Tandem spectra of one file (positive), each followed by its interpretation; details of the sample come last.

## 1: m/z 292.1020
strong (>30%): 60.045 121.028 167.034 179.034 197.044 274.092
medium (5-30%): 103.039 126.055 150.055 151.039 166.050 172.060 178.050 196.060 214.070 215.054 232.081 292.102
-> The ion is C11H18NO8+. Confidence 1.00. tR 2.4 min.
Annotated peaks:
- m/z 292.102 C11H18NO8+ (precursor)
- m/z 274.092 C11H16NO7+ (loss of H2O)
- m/z 232.081 C9H14NO6+ (loss of C2H4O2)
- m/z 215.054 C9H11O6+ (loss of C2H7NO2)
- m/z 214.070 C9H12NO5+ (loss of C2H6O3)
- m/z 197.044 C9H9O5+ (loss of C2H9NO3)
- m/z 196.060 C9H10NO4+ (loss of C2H8O4)
- m/z 179.034 C9H7O4+
- m/z 178.050 C9H8NO3+
- m/z 172.060 C7H10NO4+
- m/z 167.034 C8H7O4+
- m/z 166.050 C8H8NO3+
- m/z 151.039 C8H7O3+
- m/z 150.055 C8H8NO2+
- m/z 126.055 C6H8NO2+
- m/z 121.028 C7H5O2+
- m/z 103.039 C4H7O3+
- m/z 60.045 C2H6NO+

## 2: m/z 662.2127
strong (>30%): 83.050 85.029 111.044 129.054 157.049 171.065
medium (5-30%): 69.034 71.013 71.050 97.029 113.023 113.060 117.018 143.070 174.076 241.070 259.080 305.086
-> Likely formula C24H36O20 ([M+NH4]+, ion C24H40NO20+). Confidence 0.93. tR 2.4 min.
Annotated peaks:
- m/z 305.086 C12H17O9+
- m/z 259.080 C11H15O7+
- m/z 241.070 C11H13O6+
- m/z 174.076 C7H12NO4+
- m/z 171.065 C8H11O4+
- m/z 157.049 C7H9O4+
- m/z 143.070 C7H11O3+
- m/z 129.054 C6H9O3+
- m/z 117.018 C4H5O4+
- m/z 113.060 C6H9O2+
- m/z 113.023 C5H5O3+
- m/z 111.044 C6H7O2+
- m/z 97.029 C5H5O2+
- m/z 85.029 C4H5O2+
- m/z 83.050 C5H7O+
- m/z 71.050 C4H7O+
- m/z 71.013 C3H3O2+
- m/z 69.034 C4H5O+

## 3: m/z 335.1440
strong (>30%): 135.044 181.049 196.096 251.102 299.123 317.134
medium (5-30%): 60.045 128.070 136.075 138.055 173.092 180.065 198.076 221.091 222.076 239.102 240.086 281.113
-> Likely formula C13H22N2O8 ([M+H]+, ion C13H23N2O8+). Confidence 0.96. tR 2.4 min.
Annotated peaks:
- m/z 317.134 C13H21N2O7+ (loss of H2O)
- m/z 299.123 C13H19N2O6+ (loss of 2 H2O)
- m/z 281.113 C13H17N2O5+ (loss of 3 H2O)
- m/z 251.102 C12H15N2O4+ (loss of CH8O4)
- m/z 240.086 C11H14NO5+ (loss of C2H9NO3)
- m/z 239.102 C11H15N2O4+ (loss of C2H8O4)
- m/z 222.076 C11H12NO4+
- m/z 221.091 C11H13N2O3+
- m/z 198.076 C9H12NO4+
- m/z 196.096 C10H14NO3+
- m/z 181.049 C9H9O4+
- m/z 180.065 C9H10NO3+
- m/z 173.092 C7H13N2O3+
- m/z 138.055 C7H8NO2+
- m/z 136.075 C8H10NO+
- m/z 135.044 C8H7O2+
- m/z 128.070 C6H10NO2+
- m/z 60.045 C2H6NO+
Chance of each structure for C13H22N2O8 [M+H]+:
- 0.14 5,7-Di-N-acetyl-legionaminic acid, CC(=O)NC(C(C)O)C1OC(O)(C(=O)O)CC(O)C1NC(C)=O
- 0.08 5,7-diacetamido-4,6,8-trihydroxy-2-oxononanoic acid, CC(=O)NC(C(C)O)C(O)C(NC(C)=O)C(O)CC(=O)C(=O)O
- 0.78 none of these

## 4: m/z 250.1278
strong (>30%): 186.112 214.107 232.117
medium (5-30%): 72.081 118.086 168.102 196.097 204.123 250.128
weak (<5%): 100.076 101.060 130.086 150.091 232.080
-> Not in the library, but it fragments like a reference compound (CC(CO)NC(C=O)C(O)C(O)C(O)CO) offset by +12.0000 = +C. So [M+H]+ of C10H19NO6. The formula is firmer than the structure. tR 2.4 min.
Annotated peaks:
- m/z 250.128 C10H20NO6+ (precursor)
- m/z 232.117 C10H18NO5+ (loss of H2O)
- m/z 214.107 C10H16NO4+ (loss of 2 H2O)
- m/z 196.097 C10H14NO3+ (loss of 3 H2O)
- m/z 186.112 C9H16NO3+ (loss of CH2O2 + H2O)
- m/z 168.102 C9H14NO2+ (loss of CH6O4)
- m/z 150.091 C9H12NO+
- m/z 130.086 C6H12NO2+
- m/z 118.086 C5H12NO2+
- m/z 100.076 C5H10NO+

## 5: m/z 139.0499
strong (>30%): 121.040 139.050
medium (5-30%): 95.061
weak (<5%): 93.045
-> [M+H]+, C6H6N2O2, [nH]1cnc(C=CC(=O)O)c1, Urocanic acid [level 2]. tR 2.4 min.
Annotated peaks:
- m/z 139.050 C6H7N2O2+ (precursor)
- m/z 121.040 C6H5N2O+ (loss of H2O)
- m/z 95.061 C5H7N2+ (loss of CO2)
- m/z 93.045 C5H5N2+ (loss of CH2O2)

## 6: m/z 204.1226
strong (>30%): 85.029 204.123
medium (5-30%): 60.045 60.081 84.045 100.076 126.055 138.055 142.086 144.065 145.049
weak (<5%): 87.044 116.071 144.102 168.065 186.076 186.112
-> The ion is C9H18NO4+. Confidence 1.00. tR 2.4 min.
Annotated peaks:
- m/z 204.123 C9H18NO4+ (precursor)
- m/z 145.049 C6H9O4+ (loss of C3H9N)
- m/z 144.065 C6H10NO3+ (loss of C3H8O)
- m/z 142.086 C7H12NO2+ (loss of C2H6O2)
- m/z 138.055 C7H8NO2+ (loss of C2H10O2)
- m/z 126.055 C6H8NO2+ (loss of C3H10O2)
- m/z 116.071 C5H10NO2+ (loss of C4H8O2)
- m/z 100.076 C5H10NO+
- m/z 85.029 C4H5O2+
- m/z 84.045 C4H6NO+
- m/z 60.081 C3H10N+
- m/z 60.045 C2H6NO+

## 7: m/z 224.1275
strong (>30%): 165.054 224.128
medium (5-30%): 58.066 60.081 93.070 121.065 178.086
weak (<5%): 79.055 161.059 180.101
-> The ion is C12H18NO3+. Confidence 1.00. tR 2.5 min.
Annotated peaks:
- m/z 224.128 C12H18NO3+ (precursor)
- m/z 180.101 C10H14NO2+ (loss of C2H4O)
- m/z 178.086 C10H12NO2+ (loss of C2H6O)
- m/z 165.054 C9H9O3+ (loss of C3H9N)
- m/z 161.059 C10H9O2+ (loss of C2H9NO)
- m/z 121.065 C8H9O+
- m/z 93.070 C7H9+
- m/z 79.055 C6H7+
- m/z 60.081 C3H10N+
- m/z 58.066 C3H8N+

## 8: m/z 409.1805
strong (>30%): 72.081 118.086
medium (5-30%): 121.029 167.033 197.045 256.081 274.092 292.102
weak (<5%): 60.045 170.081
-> Likely formula C16H28N2O10 ([M+H]+, ion C16H29N2O10+). Confidence 0.96. tR 2.5 min.
Annotated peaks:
- m/z 292.102 C11H18NO8+
- m/z 274.092 C11H16NO7+
- m/z 197.045 C9H9O5+
- m/z 167.033 C8H7O4+
- m/z 121.029 C7H5O2+
- m/z 118.086 C5H12NO2+
- m/z 72.081 C4H10N+

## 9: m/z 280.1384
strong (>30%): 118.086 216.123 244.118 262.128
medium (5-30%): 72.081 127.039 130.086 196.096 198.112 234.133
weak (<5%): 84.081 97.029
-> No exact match. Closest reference: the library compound, CC(C)CC(NC(C=O)C(O)C(O)C(O)CO)C(=O)O ([M+H]+ 294.1547), shifted by -14.0157 (-CH2). So [M+H]+ of C11H21NO7. Reads as one CH2 fewer (demethylated form or lower homolog). The scaffold is a hypothesis. tR 2.5 min.
Annotated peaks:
- m/z 262.128 C11H20NO6+ (loss of H2O)
- m/z 244.118 C11H18NO5+ (loss of 2 H2O)
- m/z 234.133 C10H20NO5+ (loss of CH2O2)
- m/z 216.123 C10H18NO4+ (loss of CH2O2 + H2O)
- m/z 198.112 C10H16NO3+ (loss of CH6O4)
- m/z 196.096 C10H14NO3+ (loss of CH8O4)
- m/z 127.039 C6H7O3+
- m/z 118.086 C5H12NO2+
- m/z 97.029 C5H5O2+
- m/z 72.081 C4H10N+

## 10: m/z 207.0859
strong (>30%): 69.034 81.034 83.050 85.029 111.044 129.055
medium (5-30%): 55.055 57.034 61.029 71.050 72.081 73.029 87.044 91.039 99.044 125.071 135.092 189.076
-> The ion is C8H15O6+. Confidence 1.00. tR 2.5 min.
Annotated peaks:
- m/z 189.076 C8H13O5+ (loss of H2O)
- m/z 129.055 C6H9O3+ (loss of C2H6O3)
- m/z 111.044 C6H7O2+ (loss of C2H8O4)
- m/z 99.044 C5H7O2+
- m/z 91.039 C3H7O3+
- m/z 87.044 C4H7O2+
- m/z 85.029 C4H5O2+
- m/z 83.050 C5H7O+
- m/z 81.034 C5H5O+
- m/z 73.029 C3H5O2+
- m/z 71.050 C4H7O+
- m/z 69.034 C4H5O+
- m/z 61.029 C2H5O2+
- m/z 57.034 C3H5O+
- m/z 55.055 C4H7+
Chance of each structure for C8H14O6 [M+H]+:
- 0.33 CC(=O)OC1COC(CO)C(O)C1O
- 0.09 CC(=O)OC1C(CO)OCC(O)C1O
- 0.08 [(4R)-3,5-dihydroxy-2-(hydroxymethyl)oxan-4-yl] acetate, CC(=O)OC1C(O)COC(CO)C1O
- 0.50 none of these

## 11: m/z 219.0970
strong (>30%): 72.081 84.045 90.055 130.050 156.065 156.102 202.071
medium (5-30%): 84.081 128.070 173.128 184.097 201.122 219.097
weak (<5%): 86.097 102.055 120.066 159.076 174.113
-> Likely formula C8H14N2O5 ([M+H]+, ion C8H15N2O5+). Class: Carboxylic acids and derivatives. Confidence 0.96. tR 2.5 min.
Annotated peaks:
- m/z 219.097 C8H15N2O5+ (precursor)
- m/z 202.071 C8H12NO5+ (loss of NH3)
- m/z 156.065 C7H10NO3+ (loss of CH5NO2)
- m/z 130.050 C5H8NO3+ (loss of C3H7NO2)
- m/z 128.070 C6H10NO2+ (loss of C2H5NO3)
- m/z 102.055 C4H8NO2+
- m/z 90.055 C3H8NO2+
- m/z 84.081 C5H10N+
- m/z 84.045 C4H6NO+
- m/z 72.081 C4H10N+
Chance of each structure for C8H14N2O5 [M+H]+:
- 0.19 CC(NC(=O)CCC(N)C(=O)O)C(=O)O
- 0.81 none of these

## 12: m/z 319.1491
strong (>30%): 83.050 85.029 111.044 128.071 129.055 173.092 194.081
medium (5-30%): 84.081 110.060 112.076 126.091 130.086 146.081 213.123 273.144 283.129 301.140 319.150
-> Likely formula C13H22N2O7 ([M+H]+, ion C13H23N2O7+). Confidence 0.94. tR 2.5 min.
Annotated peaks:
- m/z 319.150 C13H23N2O7+ (precursor)
- m/z 301.140 C13H21N2O6+ (loss of H2O)
- m/z 283.129 C13H19N2O5+ (loss of 2 H2O)
- m/z 273.144 C12H21N2O5+ (loss of CH2O2)
- m/z 213.123 C10H17N2O3+
- m/z 194.081 C10H12NO3+
- m/z 173.092 C7H13N2O3+
- m/z 146.081 C6H12NO3+
- m/z 130.086 C6H12NO2+
- m/z 129.055 C6H9O3+
- m/z 128.071 C6H10NO2+
- m/z 126.091 C7H12NO+
- m/z 112.076 C6H10NO+
- m/z 111.044 C6H7O2+
- m/z 110.060 C6H8NO+
- m/z 85.029 C4H5O2+
- m/z 84.081 C5H10N+
- m/z 83.050 C5H7O+
Chance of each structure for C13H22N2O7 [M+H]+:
- 0.45 CC1OC(O)C(O)C(NC(=O)C2(C)NC(=O)CC2(C)O)C1O
- 0.05 CC(=O)NC(CCCCNC(CCC(=O)O)C(=O)O)C(=O)O (in silico)
- 0.50 none of these

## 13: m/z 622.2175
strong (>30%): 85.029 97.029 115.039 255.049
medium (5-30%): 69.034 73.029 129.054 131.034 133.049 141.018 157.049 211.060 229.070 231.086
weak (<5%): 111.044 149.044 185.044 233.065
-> Likely formula C22H36O19 ([M+NH4]+, ion C22H40NO19+). Class: Organooxygen compounds. Confidence 0.97. tR 2.5 min.
Annotated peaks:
- m/z 255.049 C11H11O7+
- m/z 233.065 C9H13O7+
- m/z 231.086 C10H15O6+
- m/z 229.070 C10H13O6+
- m/z 211.060 C10H11O5+
- m/z 157.049 C7H9O4+
- m/z 141.018 C6H5O4+
- m/z 133.049 C5H9O4+
- m/z 131.034 C5H7O4+
- m/z 129.054 C6H9O3+
- m/z 115.039 C5H7O3+
- m/z 97.029 C5H5O2+
- m/z 85.029 C4H5O2+
- m/z 73.029 C3H5O2+
- m/z 69.034 C4H5O+

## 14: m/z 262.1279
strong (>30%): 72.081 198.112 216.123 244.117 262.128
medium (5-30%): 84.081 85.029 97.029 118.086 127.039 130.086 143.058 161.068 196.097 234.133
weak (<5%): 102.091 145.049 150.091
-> The ion is C11H20NO6+. Confidence 1.00. Possibly an in-source product of scan 9. tR 2.5 min.
Annotated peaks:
- m/z 262.128 C11H20NO6+ (precursor)
- m/z 244.117 C11H18NO5+ (loss of H2O)
- m/z 234.133 C10H20NO5+ (loss of CO)
- m/z 216.123 C10H18NO4+ (loss of CH2O2)
- m/z 198.112 C10H16NO3+ (loss of CH2O2 + H2O)
- m/z 196.097 C10H14NO3+ (loss of CH6O3)
- m/z 150.091 C9H12NO+
- m/z 130.086 C6H12NO2+
- m/z 127.039 C6H7O3+
- m/z 118.086 C5H12NO2+
- m/z 97.029 C5H5O2+
- m/z 85.029 C4H5O2+
- m/z 84.081 C5H10N+
- m/z 72.081 C4H10N+

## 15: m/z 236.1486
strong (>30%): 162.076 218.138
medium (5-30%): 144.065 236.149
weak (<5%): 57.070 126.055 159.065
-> Level 3: related to the [M+H]+ ion of a known compound, CCC(C)C(C)NC(C=O)C(O)C(O)C(O)CO, with -C2H4 (-28.0313 Da). Likely C10H21NO5, observed as [M+H]+. tR 2.5 min.
Annotated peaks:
- m/z 236.149 C10H22NO5+ (precursor)
- m/z 218.138 C10H20NO4+ (loss of H2O)
- m/z 162.076 C6H12NO4+ (loss of C4H10O)
- m/z 126.055 C6H8NO2+
- m/z 57.070 C4H9+

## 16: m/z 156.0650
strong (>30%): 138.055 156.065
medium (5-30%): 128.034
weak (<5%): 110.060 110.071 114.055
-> The ion is C7H10NO3+. Confidence 1.00. tR 2.5 min.
Annotated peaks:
- m/z 156.065 C7H10NO3+ (precursor)
- m/z 138.055 C7H8NO2+ (loss of H2O)
- m/z 128.034 C5H6NO3+ (loss of C2H4)
- m/z 114.055 C5H8NO2+ (loss of C2H2O)

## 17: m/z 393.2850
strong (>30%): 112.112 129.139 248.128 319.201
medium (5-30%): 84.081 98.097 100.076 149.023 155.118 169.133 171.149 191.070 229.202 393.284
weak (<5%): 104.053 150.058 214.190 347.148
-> Likely formula C21H36N4O3 ([M+H]+, ion C21H37N4O3+). Confidence 0.92. tR 2.5 min.
Annotated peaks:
- m/z 393.284 C21H37N4O3+ (precursor)
- m/z 319.201 C18H27N2O3+ (loss of C3H10N2)
- m/z 248.128 C14H18NO3+
- m/z 229.202 C11H25N4O+
- m/z 191.070 C11H11O3+
- m/z 171.149 C9H19N2O+
- m/z 169.133 C9H17N2O+
- m/z 155.118 C8H15N2O+
- m/z 149.023 C8H5O3+
- m/z 129.139 C7H17N2+
- m/z 112.112 C7H14N+
- m/z 100.076 C5H10NO+
- m/z 98.097 C6H12N+
- m/z 84.081 C5H10N+
Chance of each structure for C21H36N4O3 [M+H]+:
- 0.15 COc1ccc(C=CC(=O)NCCCNCCCCNCCCN)cc1OC (in silico)
- 0.85 none of these

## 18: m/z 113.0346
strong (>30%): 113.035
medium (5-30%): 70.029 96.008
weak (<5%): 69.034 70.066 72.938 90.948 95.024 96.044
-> C4H4N2O2, seen as [M+H]+. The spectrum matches Uracil, O=c1cc[nH]c(=O)[nH]1 (MSI level 2). tR 2.5 min.
Annotated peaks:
- m/z 113.035 C4H5N2O2+ (precursor)
- m/z 96.008 C4H2NO2+ (loss of NH3)
- m/z 95.024 C4H3N2O+ (loss of H2O)
- m/z 70.029 C3H4NO+ (loss of HNCO)

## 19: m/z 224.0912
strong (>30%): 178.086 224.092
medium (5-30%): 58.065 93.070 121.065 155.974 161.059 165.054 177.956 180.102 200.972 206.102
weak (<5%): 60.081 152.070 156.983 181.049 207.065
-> Likely formula C11H13NO4 ([M+H]+, ion C11H14NO4+). Confidence 0.91. tR 2.5 min.
Annotated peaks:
- m/z 224.092 C11H14NO4+ (precursor)
- m/z 180.102 C10H14NO2+ (loss of CO2)
- m/z 178.086 C10H12NO2+ (loss of CH2O2)
- m/z 165.054 C9H9O3+ (loss of C2H5NO)
- m/z 161.059 C10H9O2+ (loss of CH5NO2)
- m/z 152.070 C8H10NO2+ (loss of C3H4O2)
- m/z 121.065 C8H9O+
- m/z 93.070 C7H9+
- m/z 60.081 C3H10N+
- m/z 58.065 C3H8N+

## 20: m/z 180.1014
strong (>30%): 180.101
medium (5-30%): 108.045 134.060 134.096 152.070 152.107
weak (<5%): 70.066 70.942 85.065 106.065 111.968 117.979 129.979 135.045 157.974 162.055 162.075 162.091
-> The ion is C10H14NO2+. Confidence 1.00. tR 2.5 min.
Annotated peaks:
- m/z 180.101 C10H14NO2+ (precursor)
- m/z 162.091 C10H12NO+ (loss of H2O)
- m/z 152.107 C9H14NO+ (loss of CO)
- m/z 152.070 C8H10NO2+ (loss of C2H4)
- m/z 135.045 C8H7O2+ (loss of C2H7N)
- m/z 134.096 C9H12N+ (loss of CH2O2)
- m/z 134.060 C8H8NO+ (loss of C2H6O)
- m/z 108.045 C6H6NO+ (loss of C4H8O)
- m/z 106.065 C7H8N+ (loss of C3H6O2)
- m/z 85.065 C5H9O+ (loss of C5H5NO)
- m/z 70.066 C4H8N+

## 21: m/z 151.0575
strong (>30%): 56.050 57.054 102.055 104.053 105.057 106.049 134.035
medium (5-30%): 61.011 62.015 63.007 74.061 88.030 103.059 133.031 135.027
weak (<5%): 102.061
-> Unknown. tR 2.5 min.

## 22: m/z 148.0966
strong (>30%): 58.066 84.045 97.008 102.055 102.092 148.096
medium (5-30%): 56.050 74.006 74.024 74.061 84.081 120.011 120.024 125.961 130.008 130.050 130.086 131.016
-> The ion is C6H14NO3+. Confidence 1.00. tR 2.5 min.
Annotated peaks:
- m/z 148.096 C6H14NO3+ (precursor)
- m/z 130.086 C6H12NO2+ (loss of H2O)
- m/z 102.092 C5H12NO+ (loss of CH2O2)
- m/z 102.055 C4H8NO2+ (loss of C2H6O)
- m/z 84.081 C5H10N+ (loss of CH2O2 + H2O)
- m/z 84.045 C4H6NO+ (loss of C2H8O2)
- m/z 74.061 C3H8NO+ (loss of C3H6O2)
- m/z 74.024 C2H4NO2+ (loss of C4H10O)
- m/z 58.066 C3H8N+ (loss of C3H6O3)
- m/z 56.050 C3H6N+ (loss of C3H8O3)

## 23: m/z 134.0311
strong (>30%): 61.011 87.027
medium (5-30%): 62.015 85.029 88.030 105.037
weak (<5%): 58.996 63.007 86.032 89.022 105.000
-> No annotation. tR 2.5 min.

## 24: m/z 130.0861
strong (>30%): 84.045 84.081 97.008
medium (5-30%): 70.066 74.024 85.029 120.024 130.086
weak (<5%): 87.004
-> The ion is C6H12NO2+. Confidence 1.00. tR 2.6 min.
Annotated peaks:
- m/z 130.086 C6H12NO2+ (precursor)
- m/z 85.029 C4H5O2+ (loss of C2H7N)
- m/z 84.081 C5H10N+ (loss of CH2O2)
- m/z 84.045 C4H6NO+ (loss of C2H6O)
- m/z 74.024 C2H4NO2+ (loss of C4H8)
- m/z 70.066 C4H8N+ (loss of C2H4O2)
Chance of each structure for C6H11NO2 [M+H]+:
- 0.14 Pipecolic acid, O=C(O)C1CCCCN1
- 0.04 2-iminohexanoic acid, CCCCC(=N)C(=O)O
- 0.03 2-imino-3-methylpentanoic acid, CCC(C)C(=N)C(=O)O
- 0.79 none of these

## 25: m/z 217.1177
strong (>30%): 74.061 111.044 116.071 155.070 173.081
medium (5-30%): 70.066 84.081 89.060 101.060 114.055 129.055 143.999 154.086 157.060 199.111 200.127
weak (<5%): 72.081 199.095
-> Likely formula C9H16N2O4 ([M+H]+, ion C9H17N2O4+). Confidence 0.97. tR 2.6 min.
Annotated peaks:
- m/z 173.081 C8H13O4+ (loss of CH4N2)
- m/z 157.060 C6H9N2O3+ (loss of C3H8O)
- m/z 155.070 C8H11O3+ (loss of CH6N2O)
- m/z 154.086 C8H12NO2+ (loss of CH5NO2)
- m/z 129.055 C6H9O3+ (loss of C3H8N2O)
- m/z 116.071 C5H10NO2+
- m/z 114.055 C5H8NO2+
- m/z 111.044 C6H7O2+
- m/z 101.060 C5H9O2+
- m/z 89.060 C4H9O2+
- m/z 84.081 C5H10N+
- m/z 74.061 C3H8NO+
- m/z 72.081 C4H10N+
- m/z 70.066 C4H8N+

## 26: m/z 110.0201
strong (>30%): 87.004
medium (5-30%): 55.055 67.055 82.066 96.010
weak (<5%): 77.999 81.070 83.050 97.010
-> Not annotated. tR 2.6 min.

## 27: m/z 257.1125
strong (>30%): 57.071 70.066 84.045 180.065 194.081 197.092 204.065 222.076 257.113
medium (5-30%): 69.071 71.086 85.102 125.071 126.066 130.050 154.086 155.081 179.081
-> The ion is C11H17N2O5+. Confidence 0.98. tR 2.6 min.
Annotated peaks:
- m/z 257.113 C11H17N2O5+ (precursor)
- m/z 222.076 C11H12NO4+ (loss of H2O + NH3)
- m/z 204.065 C11H10NO3+ (loss of 2 H2O + NH3)
- m/z 197.092 C9H13N2O3+ (loss of C2H4O2)
- m/z 194.081 C10H12NO3+ (loss of CH5NO2)
- m/z 180.065 C9H10NO3+ (loss of C2H7NO2)
- m/z 179.081 C9H11N2O2+ (loss of C2H6O3)
- m/z 155.081 C7H11N2O2+
- m/z 154.086 C8H12NO2+
- m/z 130.050 C5H8NO3+
- m/z 125.071 C6H9N2O+
- m/z 85.102 C6H13+
- m/z 84.045 C4H6NO+
- m/z 71.086 C5H11+
- m/z 70.066 C4H8N+
- m/z 69.071 C5H9+
- m/z 57.071 C4H9+

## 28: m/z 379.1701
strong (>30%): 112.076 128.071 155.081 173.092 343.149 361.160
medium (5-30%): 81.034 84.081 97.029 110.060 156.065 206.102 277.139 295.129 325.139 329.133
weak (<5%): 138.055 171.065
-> Likely formula C15H26N2O9 ([M+H]+, ion C15H27N2O9+). Confidence 0.91. tR 2.6 min.
Annotated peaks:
- m/z 361.160 C15H25N2O8+ (loss of H2O)
- m/z 343.149 C15H23N2O7+ (loss of 2 H2O)
- m/z 329.133 C14H21N2O7+ (loss of CH6O2)
- m/z 325.139 C15H21N2O6+ (loss of 3 H2O)
- m/z 295.129 C14H19N2O5+ (loss of CH8O4)
- m/z 277.139 C11H21N2O6+
- m/z 206.102 C8H16NO5+
- m/z 173.092 C7H13N2O3+
- m/z 171.065 C8H11O4+
- m/z 156.065 C7H10NO3+
- m/z 155.081 C7H11N2O2+
- m/z 138.055 C7H8NO2+
- m/z 128.071 C6H10NO2+
- m/z 112.076 C6H10NO+
- m/z 110.060 C6H8NO+
- m/z 97.029 C5H5O2+
- m/z 84.081 C5H10N+
- m/z 81.034 C5H5O+

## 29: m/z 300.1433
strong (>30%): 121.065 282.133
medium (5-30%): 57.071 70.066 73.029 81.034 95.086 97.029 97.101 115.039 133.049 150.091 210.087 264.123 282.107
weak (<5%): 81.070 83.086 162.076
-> Likely formula C14H21NO6 ([M+H]+, ion C14H22NO6+). Confidence 0.97. tR 2.6 min.
Annotated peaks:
- m/z 282.133 C14H20NO5+ (loss of H2O)
- m/z 264.123 C14H18NO4+ (loss of 2 H2O)
- m/z 162.076 C6H12NO4+
- m/z 150.091 C9H12NO+
- m/z 133.049 C5H9O4+
- m/z 121.065 C8H9O+
- m/z 115.039 C5H7O3+
- m/z 97.101 C7H13+
- m/z 97.029 C5H5O2+
- m/z 95.086 C7H11+
- m/z 83.086 C6H11+
- m/z 81.070 C6H9+
- m/z 81.034 C5H5O+
- m/z 73.029 C3H5O2+
- m/z 70.066 C4H8N+
- m/z 57.071 C4H9+
Chance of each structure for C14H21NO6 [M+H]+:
- 0.11 O=CC(NCCc1ccccc1O)C(O)C(O)C(O)CO
- 0.06 Oc1ccc(CCNCC2(O)OCC(O)C(O)C2O)cc1 (in silico)
- 0.03 O=CC(O)C(O)C(O)C(O)CNCCc1ccc(O)cc1 (in silico)
- 0.03 OCC1OC(O)(CNCCc2ccc(O)cc2)C(O)C1O (in silico)
- 0.77 none of these

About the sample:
Organism: Mus musculus
Sample metadata: treatment: high-fat diet
Dataset: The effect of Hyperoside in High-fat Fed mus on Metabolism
Keywords: hyperin, intestinal flora, transcriptomics, metabolomics
